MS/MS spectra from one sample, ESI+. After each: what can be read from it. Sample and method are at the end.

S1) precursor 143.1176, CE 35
{"msms": [[53.9213, 11], [59.9300, 17], [82.0328, 9], [86.0960, 100, "C5H12N+"], [93.8947, 9], [115.0758, 10], [118.9665, 23]]}
-> Ion formula C7H15N2O+; adduct and structure open. May be an in-source fragment. Retention time: 7.9 min.

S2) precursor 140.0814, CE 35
{"msms": [[52.9491, 10], [57.9344, 52], [68.0492, 16, "C4H6N+"], [70.0648, 15, "C4H8N+"], [81.0443, 100, "C4H5N2+"], [95.0599, 30, "C5H7N2+"], [98.0052, 10], [99.0548, 11, "C4H7N2O+"], [116.9713, 34], [123.0548, 85, "C6H7N2O+"]]}
-> Likely formula C6H9N3O ([M+H]+, ion C6H10N3O+). Retention time: 8.1 min.
Candidates for C6H9N3O [M+H]+, with the chance of each: 3-(1H-imidazol-5-yl)propanamide, NC(=O)CCc1cnc[nH]1 10% | none of these 90%

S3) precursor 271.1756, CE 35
{"msms": [[70.0647, 100, "C4H8N+"], [89.9681, 9], [119.9965, 11], [139.1392, 12], [141.1017, 16, "C7H13N2O+"], [169.0966, 29, "C8H13N2O2+"]]}
-> Likely formula C12H22N4O3 ([M+H]+, ion C12H23N4O3+). Retention time: 7.9 min.

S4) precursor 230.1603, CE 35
{"msms": [[53.9134, 17], [53.9151, 19], [61.0107, 15], [70.0647, 100, "C4H8N+"], [72.0804, 36, "C4H10N+"], [74.0597, 35, "C3H8NO+"], [95.0599, 41, "C5H7N2+"], [98.0595, 37, "C5H8NO+"], [100.0750, 21, "C5H10NO+"], [112.0863, 32, "C5H10N3+"], [114.1019, 27, "C5H12N3+"], [115.0860, 57, "C5H11N2O+"], [171.1120, 84, "C8H15N2O2+"], [196.1071, 28], [213.1338, 36, "C9H17N4O2+"], [230.1598, 98, "C9H20N5O2+ (precursor)"]]}
-> Likely formula C9H19N5O2 ([M+H]+, ion C9H20N5O2+). Likely class: Carboxylic acids and derivatives. Retention time: 8.3 min.
Candidates for C9H19N5O2 [M+H]+, with the chance of each: 2-amino-5-(diaminomethylideneamino)-N-propanoylpentanamide, CCC(=O)NC(=O)C(N)CCCN=C(N)N 30% | CCC(=O)NC(CCCN=C(N)N)C(N)=O (in silico) 7% | CC(=O)CNC(=O)C(N)CCCN=C(N)N 3% | none of these 60%

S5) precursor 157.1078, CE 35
{"msms": [[55.0540, 10, "C4H7+"], [70.0647, 100, "C4H8N+"], [98.0596, 12, "C5H8NO+"], [98.0706, 10, "C4H8N3+"], [102.9056, 6], [102.9097, 7], [112.0863, 12, "C5H10N3+"], [115.0862, 12, "C5H11N2O+"], [140.0813, 42, "C6H10N3O+"], [157.1078, 17, "C6H13N4O+ (precursor)"]]}
-> Ion formula C6H13N4O+; adduct and structure open. Likely class: Carboxylic acids and derivatives. Retention time: 8.1 min.
Candidates, with the chance of each: Arginine, NC(N)=NCCCC(N)C(=O)O as [M+H-H2O]+ 30% | 1-carbamimidoylpyrrolidine-2-carboxamide, N=C(N)N1CCCC1C(N)=O as [M+H]+ 8% | 2-(2-oxopiperidin-3-yl)guanidine, NC(N)=NC1CCCNC1=O as [M+H]+ 6% | 3-amino-2-oxopiperidine-1-carboximidamide, N=C(N)N1CCCC(N)C1=O as [M+H]+ 5% | none of these 51%

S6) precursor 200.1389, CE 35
{"msms": [[55.9835, 9], [57.0696, 25, "C4H9+"], [63.0465, 8], [70.0648, 11, "C4H8N+"], [71.0854, 9, "C5H11+"], [72.0803, 52, "C4H10N+"], [74.0960, 7, "C4H12N+"], [78.0724, 8], [88.0104, 8], [90.0514, 9], [110.9736, 7], [128.0881, 8], [129.1015, 100, "C6H13N2O+"], [147.8289, 9]]}
-> Ion formula C9H18N3O2+; adduct and structure open. Likely class: Carboxylic acids and derivatives. Retention time: 7.9 min.

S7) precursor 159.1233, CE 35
{"msms": [[55.0540, 2], [56.0492, 4], [57.0696, 21, "C4H9+"], [58.0648, 2], [60.0553, 5], [82.0647, 2], [83.0487, 2], [99.0912, 5, "C5H11N2+"], [100.0752, 100, "C5H10NO+"], [117.1020, 1], [142.0970, 4, "C6H12N3O+"], [159.1234, 14, "C6H15N4O+ (precursor)"]]}
-> Likely formula C6H14N4O ([M+H]+, ion C6H15N4O+). Retention time: 7.9 min.

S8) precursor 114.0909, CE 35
{"msms": [[51.0237, 9], [55.0539, 11, "C4H7+"], [66.9977, 8], [68.0491, 16, "C4H6N+"], [69.0695, 40, "C5H9+"], [71.0025, 8], [71.0852, 15, "C5H11+"], [71.9986, 9], [79.0537, 33, "C6H7+"], [95.0488, 12], [96.0802, 16, "C6H10N+"], [97.0644, 11, "C6H9O+"], [114.0908, 100, "C6H12NO+ (precursor)"]]}
-> Ion formula C6H12NO+; adduct and structure open. Retention time: 8.3 min.

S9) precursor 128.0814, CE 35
{"msms": [[56.0492, 3], [69.0331, 13, "C4H5O+"], [83.0599, 4], [86.0596, 100, "C4H8NO+"], [99.0548, 1], [111.0547, 12, "C5H7N2O+"], [128.0812, 37, "C5H10N3O+ (precursor)"]]}
-> Ion formula C5H10N3O+; adduct and structure open. Retention time: 8.1 min.

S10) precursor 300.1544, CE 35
{"msms": [[70.0647, 81, "C4H8N+"], [86.0596, 69, "C4H8NO+"], [89.0591, 100, "C4H9O2+"], [91.0362, 26], [96.0743, 28], [110.0909, 26], [133.0851, 46, "C6H13O3+"], [141.0492, 24, "C2H9N2O5+"], [145.9227, 25], [203.1019, 100, "C8H15N2O4+"], [283.1736, 35], [286.9904, 28], [300.1537, 30, "C13H22N3O5+ (precursor)"]]}
-> Likely formula C13H21N3O5 ([M+H]+, ion C13H22N3O5+). Retention time: 7.9 min.

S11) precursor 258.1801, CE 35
{"msms": [[86.0596, 58, "C4H8NO+"], [86.0960, 21, "C5H12N+"], [88.0752, 21, "C4H10NO+"], [143.1172, 9, "C7H15N2O+"], [145.0964, 100, "C6H13N2O2+"], [216.0260, 8], [236.9866, 8]]}
-> Likely formula C12H23N3O3 ([M+H]+, ion C12H24N3O3+). Likely class: Carboxylic acids and derivatives. Retention time: 7.9 min.

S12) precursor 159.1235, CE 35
{"msms": [[55.0539, 2], [56.0491, 3], [57.0695, 23, "C4H9+"], [58.0648, 2], [60.0553, 5], [70.0647, 7, "C4H8N+"], [82.0647, 3], [83.0488, 1], [99.0911, 4, "C5H11N2+"], [100.0751, 100, "C5H10NO+"], [142.0969, 4], [159.1233, 16, "C6H15N4O+ (precursor)"]]}
-> Likely formula C6H14N4O ([M+H]+, ion C6H15N4O+). Retention time: 8.0 min.

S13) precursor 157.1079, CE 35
{"msms": [[56.0491, 5, "C3H6N+"], [69.0443, 4], [70.0647, 4, "C4H8N+"], [74.9305, 3], [78.9835, 1], [80.0490, 1], [97.0755, 9, "C5H9N2+"], [98.0707, 100, "C4H8N3+"], [112.0863, 2], [115.0860, 2], [140.0811, 13, "C6H10N3O+"], [157.1077, 38, "C6H13N4O+ (precursor)"]]}
-> Ion formula C6H13N4O+; adduct and structure open. Retention time: 8.0 min.
Candidates for C6H12N4O [M+H]+, with the chance of each: 3-(4,5-dihydro-1H-imidazol-2-ylamino)propanamide, NC(=O)CCNC1=NCCN1 15% | NC(=O)CC1CCN=C(N)N1 (in silico) 4% | NC(=O)CCN1CCN=C1N (in silico) 4% | none of these 77%

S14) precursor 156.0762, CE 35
{"msms": [[58.0647, 40, "C3H8N+"], [64.0193, 22], [68.0491, 63, "C4H6N+"], [74.9494, 30], [96.0440, 26, "C5H6NO+"], [107.8961, 25], [111.0910, 68], [114.0544, 100, "C5H8NO2+"], [137.8283, 28], [138.0657, 40, "C6H8N3O+"], [139.0497, 46, "C6H7N2O2+"], [156.0762, 66, "C6H10N3O2+ (precursor)"]]}
-> Ion formula C6H10N3O2+; adduct and structure open. Retention time: 8.0 min.

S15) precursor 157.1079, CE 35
{"msms": [[55.0287, 1], [56.0492, 5, "C3H6N+"], [69.0443, 4, "C3H5N2+"], [77.0298, 1], [83.9021, 1], [97.0756, 2], [98.0708, 100, "C4H8N3+"], [107.0891, 1], [111.9150, 1], [140.0812, 11, "C6H10N3O+"], [157.1077, 36, "C6H13N4O+ (precursor)"]]}
-> Ion formula C6H13N4O+; adduct and structure open. Retention time: 8.0 min.
Candidates for C6H12N4O [M+H]+, with the chance of each: 3-(4,5-dihydro-1H-imidazol-2-ylamino)propanamide, NC(=O)CCNC1=NCCN1 15% | NC(=O)CC1CCN=C(N)N1 (in silico) 4% | NC(=O)CCN1CCN=C1N (in silico) 4% | none of these 77%

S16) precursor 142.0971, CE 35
{"msms": [[52.8968, 12], [55.0539, 34, "C4H7+"], [56.0491, 21, "C3H6N+"], [59.9299, 24], [82.0647, 38, "C5H8N+"], [97.0755, 41, "C5H9N2+"], [99.0912, 75, "C5H11N2+"], [100.0752, 100, "C5H10NO+"], [113.9628, 22], [118.9669, 30], [142.0970, 31, "C6H12N3O+ (precursor)"]]}
-> Ion formula C6H12N3O+; adduct and structure open. Retention time: 8.0 min.

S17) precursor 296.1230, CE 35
{"msms": [[70.0647, 100, "C4H8N+"], [174.9617, 15], [224.8036, 19], [230.2828, 18], [276.7522, 14]]}
-> Ion formula C13H18N3O5+; adduct and structure open. Retention time: 7.9 min.

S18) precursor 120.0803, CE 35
{"msms": [[91.0538, 24, "C7H7+"], [95.0486, 50], [103.0537, 100, "C8H7+"], [120.0802, 88, "C8H10N+ (precursor)"]]}
-> Ion formula C8H10N+; adduct and structure open. May be an in-source fragment. Retention time: 8.2 min.

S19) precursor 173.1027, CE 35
{"msms": [[58.0140, 15], [60.0553, 15], [69.0331, 40, "C4H5O+"], [69.0578, 16], [86.0596, 100, "C4H8NO+"], [97.0279, 18], [98.0115, 13, "C3H2N2O2+•"], [113.0704, 67, "C5H9N2O+"], [114.0544, 71, "C5H8NO2+"], [116.9203, 16], [128.0813, 29, "C5H10N3O+"], [173.1030, 22, "C6H13N4O2+ (precursor)"]]}
-> Likely formula C6H12N4O2 ([M+H]+, ion C6H13N4O2+). Likely class: Carboxylic acids and derivatives. Retention time: 7.8 min.
Candidates for C6H12N4O2 [M+H]+, with the chance of each: N=C(N)NCCCC(=O)C(N)=O (in silico) 14% | none of these 86%

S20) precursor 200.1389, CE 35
{"msms": [[57.0695, 100, "C4H9+"], [58.0649, 27, "C3H8N+"], [70.0647, 84, "C4H8N+"], [71.0852, 41, "C5H11+"], [118.9051, 27], [136.8652, 30]]}
-> Ion formula C9H18N3O2+; adduct and structure open. Retention time: 8.1 min.

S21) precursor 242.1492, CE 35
{"msms": [[68.0491, 14, "C4H6N+"], [70.0648, 5, "C4H8N+"], [72.0804, 37, "C4H10N+"], [84.0439, 6, "C4H6NO+"], [86.0596, 74, "C4H8NO+"], [86.0959, 6, "C5H12N+"], [118.9673, 5], [129.1017, 100, "C6H13N2O+"], [137.0859, 6], [143.0808, 8, "C6H11N2O2+"], [225.0862, 7], [242.1489, 22, "C11H20N3O3+ (precursor)"]]}
-> Ion formula C11H20N3O3+; adduct and structure open. Likely class: Carboxylic acids and derivatives. Retention time: 8.3 min.

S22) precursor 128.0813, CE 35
{"msms": [[51.9045, 6], [69.0331, 15, "C4H5O+"], [82.0646, 5], [84.0552, 5, "C3H6N3+"], [86.0596, 100, "C4H8NO+"], [104.9551, 6], [111.0547, 11, "C5H7N2O+"], [128.0812, 44, "C5H10N3O+ (precursor)"]]}
-> Ion formula C5H10N3O+; adduct and structure open. Retention time: 8.2 min.

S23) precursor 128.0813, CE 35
{"msms": [[56.0421, 2], [56.0492, 3], [59.0441, 2], [69.0331, 16, "C4H5O+"], [80.1073, 2], [83.0599, 5, "C4H7N2+"], [86.0596, 100, "C4H8NO+"], [99.0548, 2], [111.0547, 11, "C5H7N2O+"], [128.0812, 52, "C5H10N3O+ (precursor)"]]}
-> Ion formula C5H10N3O+; adduct and structure open. Retention time: 8.1 min.

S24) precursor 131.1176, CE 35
{"msms": [[58.0648, 31, "C3H8N+"], [69.0695, 88, "C5H9+"], [75.8955, 11], [80.0455, 12], [86.0596, 44, "C4H8NO+"], [86.0960, 100, "C5H12N+"], [89.1150, 22], [114.0908, 57, "C6H12NO+"], [123.1493, 12]]}
-> Likely formula C6H14N2O ([M+H]+, ion C6H15N2O+). Likely class: Carboxylic acids and derivatives. Retention time: 7.9 min.
Candidates for C6H14N2O [M+H]+, with the chance of each: N-(5-aminopentyl)formamide, NCCCCCNC=O 34% | none of these 66%

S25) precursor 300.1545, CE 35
{"msms": [[70.0648, 75, "C4H8N+"], [86.0596, 47, "C4H8NO+"], [89.0592, 47, "C4H9O2+"], [133.0852, 15, "C6H13O3+"], [143.0980, 9], [173.0264, 7], [185.1300, 8], [203.1019, 100, "C8H15N2O4+"], [300.1546, 32, "C13H22N3O5+ (precursor)"]]}
-> Likely formula C13H21N3O5 ([M+H]+, ion C13H22N3O5+). Retention time: 7.9 min.

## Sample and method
Source: Homo sapiens
Acquired on: Obitrap ID-X Tribrid
Sample metadata: clinical group: deceased body donor; material: tibial bone; decomposition stage: Skeletonised; method: HILIC, positive ESI, metabolomics; time: 834 days post-mortem
Data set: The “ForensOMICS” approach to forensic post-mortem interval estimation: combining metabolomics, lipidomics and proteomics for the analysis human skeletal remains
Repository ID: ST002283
